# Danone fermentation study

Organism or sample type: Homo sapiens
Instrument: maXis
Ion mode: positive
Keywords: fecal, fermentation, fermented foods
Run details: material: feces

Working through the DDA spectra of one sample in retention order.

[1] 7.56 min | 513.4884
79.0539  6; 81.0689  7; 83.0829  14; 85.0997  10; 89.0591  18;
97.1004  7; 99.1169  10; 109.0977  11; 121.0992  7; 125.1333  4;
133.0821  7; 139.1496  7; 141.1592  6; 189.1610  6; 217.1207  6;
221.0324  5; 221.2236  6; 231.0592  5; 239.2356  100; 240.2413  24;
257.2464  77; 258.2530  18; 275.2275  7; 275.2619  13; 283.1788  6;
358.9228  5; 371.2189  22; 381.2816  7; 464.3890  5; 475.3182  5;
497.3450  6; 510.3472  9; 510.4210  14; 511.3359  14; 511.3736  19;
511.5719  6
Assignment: Composition C32H65O4+; not identified further. (p = 0.96).
Fragment ions: 79.0539: C6H7+; 81.0689: C6H9+; 97.1004: C7H13+; 99.1169: C7H15+; 239.2356: C16H31O+; 257.2464: C16H33O2+

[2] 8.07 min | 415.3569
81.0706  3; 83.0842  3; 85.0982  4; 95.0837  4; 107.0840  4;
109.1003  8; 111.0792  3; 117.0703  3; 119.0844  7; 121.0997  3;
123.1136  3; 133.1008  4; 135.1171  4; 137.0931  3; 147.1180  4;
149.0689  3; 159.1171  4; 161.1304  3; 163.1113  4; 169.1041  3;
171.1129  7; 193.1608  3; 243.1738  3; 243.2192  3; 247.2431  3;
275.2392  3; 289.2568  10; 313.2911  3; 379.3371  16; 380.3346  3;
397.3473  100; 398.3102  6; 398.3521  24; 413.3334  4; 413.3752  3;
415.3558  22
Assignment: Ion C28H47O2+, likely [M+H]+ of C28H46O2; structure open. Class: Steroids and steroid derivatives. (p = 0.93).
Ranked candidates for C28H46O2 [M+H]+: C=C1C(=C(C)C=C2CCCC3(C)C2CCC3C(C)CCCC(C)C)CC(O)CC1O (0.24); C=C1C(=CC=C2CCCC3(C)C2CCC3C(C)CCCC(C)C)CC(O)C(C)C1O (0.08); CC(C)CCCC(C)C1CC(=O)C2(C)C3=CCC4CC(O)CCC4(C)C3CCC12C (0.06); C=C1C(=CC=C2CCCC3(C)C2CCC3C(C)CCCC(C)(C)O)CC(O)CC1C (0.05); C=C1CC(C)C(O)(O)CC1=CC=C1CCCC2(C)C1CCC2C(C)CCCC(C)C (0.05); not listed (0.52)
Fragment ions: 109.1003: C8H13+; 159.1171: C12H15+; 163.1113: C11H15O+; 379.3371: C28H43+ loss of 2 H2O; 397.3473: C28H45O+ loss of H2O; 415.3558: C28H47O2+ (precursor)

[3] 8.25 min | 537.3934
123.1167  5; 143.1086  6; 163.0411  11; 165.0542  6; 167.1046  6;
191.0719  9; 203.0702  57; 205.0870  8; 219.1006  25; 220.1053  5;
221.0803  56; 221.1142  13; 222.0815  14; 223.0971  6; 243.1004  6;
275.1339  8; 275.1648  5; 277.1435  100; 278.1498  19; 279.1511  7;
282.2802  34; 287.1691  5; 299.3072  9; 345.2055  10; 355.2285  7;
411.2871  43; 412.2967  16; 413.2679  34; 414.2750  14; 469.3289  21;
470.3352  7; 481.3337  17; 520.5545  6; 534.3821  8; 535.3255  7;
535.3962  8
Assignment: Composition C35H53O4+; not identified further. Class: Prenol lipids. (p = 0.97).
Fragment ions: 123.1167: C9H15+; 165.0542: C9H9O3+; 203.0702: C12H11O3+; 219.1006: C13H15O3+; 221.0803: C12H13O4+; 223.0971: C12H15O4+; 243.1004: C15H15O3+; 275.1648: C17H23O3+; 277.1435: C16H21O4+; 345.2055: C21H29O4+; 411.2871: C27H39O3+; 412.2967: C27H40O3+•; 413.2679: C26H37O4+; 414.2750: C26H38O4+•; 469.3289: C30H45O4+ loss of C5H8

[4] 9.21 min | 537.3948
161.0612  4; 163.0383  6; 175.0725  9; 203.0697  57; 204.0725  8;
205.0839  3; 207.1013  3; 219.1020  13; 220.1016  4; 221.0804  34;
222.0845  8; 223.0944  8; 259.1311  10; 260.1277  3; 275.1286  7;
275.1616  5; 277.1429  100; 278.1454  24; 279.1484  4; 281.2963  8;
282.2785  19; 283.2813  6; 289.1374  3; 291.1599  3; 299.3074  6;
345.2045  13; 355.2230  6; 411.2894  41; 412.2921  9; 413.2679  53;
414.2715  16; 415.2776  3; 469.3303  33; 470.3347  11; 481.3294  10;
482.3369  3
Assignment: Composition C35H53O4+; not identified further. Class: Prenol lipids. (p = 0.97).
Fragment ions: 163.0383: C9H7O3+; 203.0697: C12H11O3+; 219.1020: C13H15O3+; 221.0804: C12H13O4+; 259.1311: C16H19O3+; 275.1286: C16H19O4+; 277.1429: C16H21O4+; 345.2045: C21H29O4+; 411.2894: C27H39O3+; 413.2679: C26H37O4+; 469.3303: C30H45O4+ loss of C5H8; 481.3294: C31H45O4+ loss of C4H8
